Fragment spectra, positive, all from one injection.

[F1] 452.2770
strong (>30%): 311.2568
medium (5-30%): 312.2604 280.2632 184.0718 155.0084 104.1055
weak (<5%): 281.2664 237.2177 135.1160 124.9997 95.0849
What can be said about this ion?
The ion is C21H43NO7P+. Likely class: Glycerophospholipids. Elutes at 394 s.
Peak formulas, by exact mass: 104.1055 = C5H14NO+; 135.1160 = C10H15+; 155.0084 = C3H8O5P+; 184.0718 = C5H15NO4P+; 311.2568 = C19H35O3+

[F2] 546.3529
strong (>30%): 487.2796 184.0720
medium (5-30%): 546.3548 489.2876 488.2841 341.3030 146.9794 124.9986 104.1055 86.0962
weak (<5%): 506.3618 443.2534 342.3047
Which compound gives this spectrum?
The ion is C26H54NNaO7P+. Likely class: Glycerophospholipids. Elutes at 460 s.
Peak formulas, by exact mass: 86.0962 = C5H12N+; 104.1055 = C5H14NO+; 146.9794 = C2H5NaO4P+; 341.3030 = C21H41O3+

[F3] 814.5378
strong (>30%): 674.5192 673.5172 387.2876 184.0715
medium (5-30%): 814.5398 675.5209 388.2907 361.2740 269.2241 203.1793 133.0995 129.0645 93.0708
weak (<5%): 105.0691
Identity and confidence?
The ion is C47H77NO8P+. Likely class: Glycerophospholipids. Elutes at 643 s.
Peak formulas, by exact mass: 105.0691 = C8H9+; 133.0995 = C10H13+; 184.0715 = C5H15NO4P+; 269.2241 = C20H29+; 674.5192 = C41H73NO4P+; 814.5398 = C47H77NO8P+ precursor

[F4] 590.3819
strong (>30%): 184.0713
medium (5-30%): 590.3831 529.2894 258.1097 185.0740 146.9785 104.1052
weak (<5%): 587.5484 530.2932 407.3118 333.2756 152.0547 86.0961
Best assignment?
Likely formula C30H56NO8P ([M+H]+, ion C30H57NO8P+). Likely class: Glycerophospholipids. Elutes at 447 s.
Peak formulas, by exact mass: 86.0961 = C5H12N+; 104.1052 = C5H14NO+; 184.0713 = C5H15NO4P+; 258.1097 = C15H16NO3+; 333.2756 = C22H37O2+
Ranked candidates for C30H56NO8P [M+H]+: CCCCCc1oc(CCCCCCCCCCC(=O)OCC(O)COP(=O)([O-])OCC[N+](C)(C)C)c(C)c1C (in silico): 13%; CCCCCc1oc(CCCCCCCCCCC(=O)OC(CO)COP(=O)([O-])OCC[N+](C)(C)C)c(C)c1C (in silico): 7%; something else: 80%

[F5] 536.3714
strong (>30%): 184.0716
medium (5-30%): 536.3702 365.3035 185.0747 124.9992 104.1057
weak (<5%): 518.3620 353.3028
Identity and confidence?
Level 3: LPC 19:1 | C27H54NO7P | [M+H]+. Double-bond position and branching are not determined. Elutes at 448 s.
Peak formulas, by exact mass: 104.1057 = C5H14NO+; 124.9992 = C2H6O4P+; 184.0716 = C5H15NO4P+; 536.3702 = C27H55NO7P+ precursor

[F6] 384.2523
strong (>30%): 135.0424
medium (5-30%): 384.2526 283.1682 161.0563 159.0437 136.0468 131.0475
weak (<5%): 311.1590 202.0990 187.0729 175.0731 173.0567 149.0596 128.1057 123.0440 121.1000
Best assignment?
guineensine, C24H33NO3, [M+H]+, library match (level 2). SMILES CC(C)CNC(=O)C=CC=CCCCCCCC=Cc1ccc2c(c1)OCO2 Branching and double-bond position are not determined by this spectrum. Class: Benzodioxoles. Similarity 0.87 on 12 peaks. Elutes at 481 s.
Peak formulas, by exact mass: 128.1057 = C7H14NO+; 131.0475 = C9H7O+; 135.0424 = C8H7O2+; 175.0731 = C11H11O2+; 187.0729 = C12H11O2+; 283.1682 = C19H23O2+; 311.1590 = C20H23O3+ (loss of C4H11N); 384.2526 = C24H34NO3+ precursor

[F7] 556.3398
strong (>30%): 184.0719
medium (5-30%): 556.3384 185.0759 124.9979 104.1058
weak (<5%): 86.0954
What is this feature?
[M+H]+ of LPC 21:5, C29H50NO7P (rule-based lipid annotation). Elutes at 407 s.
Peak formulas, by exact mass: 86.0954 = C5H12N+; 104.1058 = C5H14NO+; 124.9979 = C2H6O4P+; 184.0719 = C5H15NO4P+; 556.3384 = C29H51NO7P+ precursor

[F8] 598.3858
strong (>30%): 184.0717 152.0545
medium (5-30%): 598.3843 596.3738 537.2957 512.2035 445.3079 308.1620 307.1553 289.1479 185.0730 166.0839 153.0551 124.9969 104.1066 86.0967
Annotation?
Level 3: LPC 24:5 | C32H56NO7P | [M+H]+. The chain is known only by its carbons and double bonds. Elutes at 453 s.
Peak formulas, by exact mass: 104.1066 = C5H14NO+; 166.0839 = C9H12NO2+; 184.0717 = C5H15NO4P+; 307.1553 = C20H21NO2+•; 308.1620 = C20H22NO2+; 445.3079 = C31H41O2+; 598.3843 = C32H57NO7P+ precursor

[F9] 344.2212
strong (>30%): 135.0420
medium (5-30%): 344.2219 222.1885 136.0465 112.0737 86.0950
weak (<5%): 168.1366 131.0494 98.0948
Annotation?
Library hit: Piperolein B; C21H29NO3; [M+H]+; O=C(CCCCCCC=Cc1ccc2c(c1)OCO2)N1CCCCC1. Compound class: Organoheterocyclic compounds > Benzodioxoles. Elutes at 443 s.
Peak formulas, by exact mass: 86.0950 = C5H12N+ from *N1CCCCC1; 98.0948 = C6H12N+; 112.0737 = C6H10NO+ from *C(=O)N1CCCCC1; 135.0420 = C8H7O2+; 168.1366 = C10H18NO+ from *CCCCC(=O)N1CCCCC1; 344.2219 = C21H30NO3+ precursor

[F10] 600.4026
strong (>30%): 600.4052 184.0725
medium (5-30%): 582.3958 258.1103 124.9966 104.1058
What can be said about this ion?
LPC 24:4, C32H58NO7P, [M+H]+; lysophosphatidylcholine by its class-specific fragments. Elutes at 468 s.
Peak formulas, by exact mass: 104.1058 = C5H14NO+; 184.0725 = C5H15NO4P+; 258.1103 = C15H16NO3+

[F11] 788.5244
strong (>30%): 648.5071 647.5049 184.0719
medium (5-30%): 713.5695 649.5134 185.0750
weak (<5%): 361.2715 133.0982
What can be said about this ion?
The ion is C45H75NO8P+. Likely class: Glycerophospholipids. Elutes at 618 s.
Peak formulas, by exact mass: 184.0719 = C5H15NO4P+; 361.2715 = C23H37O3+; 648.5071 = C39H71NO4P+

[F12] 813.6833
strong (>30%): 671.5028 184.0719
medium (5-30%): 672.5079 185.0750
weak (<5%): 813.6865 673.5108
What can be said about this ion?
[M+H]+ of SM 42:2;O2, C47H93N2O6P (rule-based lipid annotation). Elutes at 601 s.
Peak formulas, by exact mass: 184.0719 = C5H15NO4P+; 671.5028 = C37H72N2O6P+

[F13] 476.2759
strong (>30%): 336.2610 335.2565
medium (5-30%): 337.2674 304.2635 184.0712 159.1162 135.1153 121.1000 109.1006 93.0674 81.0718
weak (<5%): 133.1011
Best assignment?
The ion is C23H43NO7P+. Likely class: Glycerophospholipids. Elutes at 382 s.
Peak formulas, by exact mass: 109.1006 = C8H13+; 121.1000 = C9H13+; 135.1153 = C10H15+; 159.1162 = C12H15+; 184.0712 = C5H15NO4P+; 335.2565 = C21H35O3+

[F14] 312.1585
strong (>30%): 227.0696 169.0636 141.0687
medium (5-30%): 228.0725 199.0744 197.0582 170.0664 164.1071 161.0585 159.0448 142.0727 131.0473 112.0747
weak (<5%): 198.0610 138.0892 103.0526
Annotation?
The ion is C19H22NO3+. Likely class: Benzodioxoles. Elutes at 395 s.
Peak formulas, by exact mass: 103.0526 = C8H7+; 112.0747 = C6H10NO+; 131.0473 = C9H7O+; 141.0687 = C11H9+; 161.0585 = C10H9O2+; 169.0636 = C12H9O+; 197.0582 = C13H9O2+; 199.0744 = C13H11O2+

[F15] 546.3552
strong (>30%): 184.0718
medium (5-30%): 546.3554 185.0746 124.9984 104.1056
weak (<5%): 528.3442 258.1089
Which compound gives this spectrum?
[M+H]+ of LPC 20:3, C28H52NO7P (rule-based lipid annotation). The chain is known only by its carbons and double bonds. Elutes at 422 s.
Peak formulas, by exact mass: 104.1056 = C5H14NO+; 124.9984 = C2H6O4P+; 184.0718 = C5H15NO4P+; 546.3554 = C28H53NO7P+ precursor

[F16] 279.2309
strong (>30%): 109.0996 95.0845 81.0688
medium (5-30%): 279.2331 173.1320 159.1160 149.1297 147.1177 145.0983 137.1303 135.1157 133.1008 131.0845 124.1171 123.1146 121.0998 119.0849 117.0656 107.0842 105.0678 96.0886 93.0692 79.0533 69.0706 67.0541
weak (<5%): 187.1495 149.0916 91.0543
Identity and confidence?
[M+H]+ of FA 18:3, C18H30O2; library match, given at the level the spectrum supports. Class: fatty acid. Elutes at 490 s.
Peak formulas, by exact mass: 67.0541 = C5H7+; 79.0533 = C6H7+; 81.0688 = C6H9+; 91.0543 = C7H7+; 93.0692 = C7H9+; 95.0845 = C7H11+; 105.0678 = C8H9+; 107.0842 = C8H11+; 109.0996 = C8H13+; 119.0849 = C9H11+; 121.0998 = C9H13+; 123.1146 = C9H15+; 131.0845 = C10H11+; 133.1008 = C10H13+; 135.1157 = C10H15+; 137.1303 = C10H17+

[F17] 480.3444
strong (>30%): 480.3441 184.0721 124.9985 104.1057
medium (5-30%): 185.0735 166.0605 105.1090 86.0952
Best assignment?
LPC O-16:1, C24H50NO6P, [M+H]+ (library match). Double-bond position and branching are not determined. Class: ether lysophosphatidylcholine. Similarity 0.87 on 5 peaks. Elutes at 416 s.
Peak formulas, by exact mass: 86.0952 = C5H12N+; 104.1057 = C5H14NO+; 124.9985 = C2H6O4P+; 184.0721 = C5H15NO4P+; 480.3441 = C24H51NO6P+ precursor

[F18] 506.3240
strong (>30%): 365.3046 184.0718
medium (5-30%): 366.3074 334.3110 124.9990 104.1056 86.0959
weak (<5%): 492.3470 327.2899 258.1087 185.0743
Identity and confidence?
The ion is C25H49NO7P+. Likely class: Glycerophospholipids. Elutes at 439 s.
Peak formulas, by exact mass: 86.0959 = C5H12N+; 104.1056 = C5H14NO+; 124.9990 = C2H6O4P+; 184.0718 = C5H15NO4P+

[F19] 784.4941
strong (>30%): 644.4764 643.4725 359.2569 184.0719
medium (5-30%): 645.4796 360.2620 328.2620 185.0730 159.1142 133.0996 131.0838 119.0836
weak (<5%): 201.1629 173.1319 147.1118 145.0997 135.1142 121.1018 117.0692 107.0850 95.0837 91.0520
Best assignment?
The ion is C45H71NO8P+. Likely class: Glycerophospholipids. Elutes at 573 s.
Peak formulas, by exact mass: 117.0692 = C9H9+; 119.0836 = C9H11+; 131.0838 = C10H11+; 133.0996 = C10H13+; 159.1142 = C12H15+; 184.0719 = C5H15NO4P+; 201.1629 = C15H21+; 328.2620 = C22H34NO+

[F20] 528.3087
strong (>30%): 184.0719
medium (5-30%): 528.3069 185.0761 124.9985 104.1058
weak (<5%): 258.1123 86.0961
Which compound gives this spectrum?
LPC 19:5, C27H46NO7P, [M+H]+; lysophosphatidylcholine by its class-specific fragments. Elutes at 380 s.
Peak formulas, by exact mass: 86.0961 = C5H12N+; 104.1058 = C5H14NO+; 124.9985 = C2H6O4P+; 184.0719 = C5H15NO4P+; 528.3069 = C27H47NO7P+ precursor

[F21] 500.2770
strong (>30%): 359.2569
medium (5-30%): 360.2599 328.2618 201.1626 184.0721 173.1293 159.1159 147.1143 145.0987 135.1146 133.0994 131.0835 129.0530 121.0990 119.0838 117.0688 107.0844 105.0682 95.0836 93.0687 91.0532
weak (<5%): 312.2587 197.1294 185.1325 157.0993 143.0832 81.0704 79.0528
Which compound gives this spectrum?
The ion is C25H43NO7P+. Likely class: Glycerophospholipids. Elutes at 386 s.
Peak formulas, by exact mass: 79.0528 = C6H7+; 91.0532 = C7H7+; 93.0687 = C7H9+; 95.0836 = C7H11+; 105.0682 = C8H9+; 107.0844 = C8H11+; 117.0688 = C9H9+; 119.0838 = C9H11+; 121.0990 = C9H13+; 129.0530 = C6H9O3+; 131.0835 = C10H11+; 133.0994 = C10H13+; 135.1146 = C10H15+; 143.0832 = C11H11+; 145.0987 = C11H13+; 147.1143 = C11H15+; 159.1159 = C12H15+; 184.0721 = C5H15NO4P+; 201.1626 = C15H21+; 328.2618 = C22H34NO+; 359.2569 = C23H35O3+

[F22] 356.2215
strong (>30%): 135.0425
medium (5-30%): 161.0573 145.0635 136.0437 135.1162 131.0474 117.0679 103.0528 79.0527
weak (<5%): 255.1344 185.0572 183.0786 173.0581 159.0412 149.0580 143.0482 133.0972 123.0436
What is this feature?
The ion is C22H30NO3+. Likely class: Benzodioxoles. Elutes at 445 s.
Peak formulas, by exact mass: 79.0527 = C6H7+; 103.0528 = C8H7+; 117.0679 = C9H9+; 131.0474 = C9H7O+; 135.0425 = C8H7O2+; 135.1162 = C10H15+; 145.0635 = C10H9O+; 149.0580 = C9H9O2+; 161.0573 = C10H9O2+; 173.0581 = C11H9O2+; 255.1344 = C17H19O2+

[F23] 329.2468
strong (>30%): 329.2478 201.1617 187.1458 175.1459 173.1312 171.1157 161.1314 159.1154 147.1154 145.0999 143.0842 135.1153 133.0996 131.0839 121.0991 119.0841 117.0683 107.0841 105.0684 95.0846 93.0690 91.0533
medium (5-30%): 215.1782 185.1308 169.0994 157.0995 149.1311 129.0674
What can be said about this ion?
[M+H]+ of FA 22:6, C22H32O2; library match, given at the level the spectrum supports. The chain is known only by its carbons and double bonds. Compound class: fatty acid. Elutes at 505 s.
Peak formulas, by exact mass: 91.0533 = C7H7+; 93.0690 = C7H9+; 95.0846 = C7H11+; 105.0684 = C8H9+; 107.0841 = C8H11+; 117.0683 = C9H9+; 119.0841 = C9H11+; 121.0991 = C9H13+; 131.0839 = C10H11+; 133.0996 = C10H13+; 135.1153 = C10H15+; 143.0842 = C11H11+; 145.0999 = C11H13+; 147.1154 = C11H15+; 149.1311 = C11H17+; 157.0995 = C12H13+; 159.1154 = C12H15+; 161.1314 = C12H17+; 169.0994 = C13H13+; 171.1157 = C13H15+; 173.1312 = C13H17+; 175.1459 = C13H19+; 185.1308 = C14H17+; 187.1458 = C14H19+; 201.1617 = C15H21+; 215.1782 = C16H23+; 329.2478 = C22H33O2+ precursor

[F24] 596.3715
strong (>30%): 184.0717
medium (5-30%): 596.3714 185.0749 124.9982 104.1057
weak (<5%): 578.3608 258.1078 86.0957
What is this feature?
Lipid: LPC 24:6 (C32H54NO7P, [M+H]+). Elutes at 433 s.
Peak formulas, by exact mass: 104.1057 = C5H14NO+; 124.9982 = C2H6O4P+; 184.0717 = C5H15NO4P+; 596.3714 = C32H55NO7P+ precursor

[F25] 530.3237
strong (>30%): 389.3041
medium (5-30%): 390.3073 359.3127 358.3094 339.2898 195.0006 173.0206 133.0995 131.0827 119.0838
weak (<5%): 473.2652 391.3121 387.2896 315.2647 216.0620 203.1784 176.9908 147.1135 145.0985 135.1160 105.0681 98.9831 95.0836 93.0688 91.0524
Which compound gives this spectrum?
lysophosphatidylethanolamine; LPE 22:4; C27H48NO7P; [M+H]+. The chain is known only by its carbons and double bonds. Elutes at 434 s.
Peak formulas, by exact mass: 95.0836 = C7H11+; 98.9831 = H4O4P+; 105.0681 = C8H9+; 119.0838 = C9H11+; 133.0995 = C10H13+; 203.1784 = C15H23+; 315.2647 = C22H35O+

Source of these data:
Source given for the study: food metagenome
Instrument: maXis
Sample: method: dilution 10x; material: usipa (boiled maize flour)
Project: GFOP - subsets - Qemistree
Accession: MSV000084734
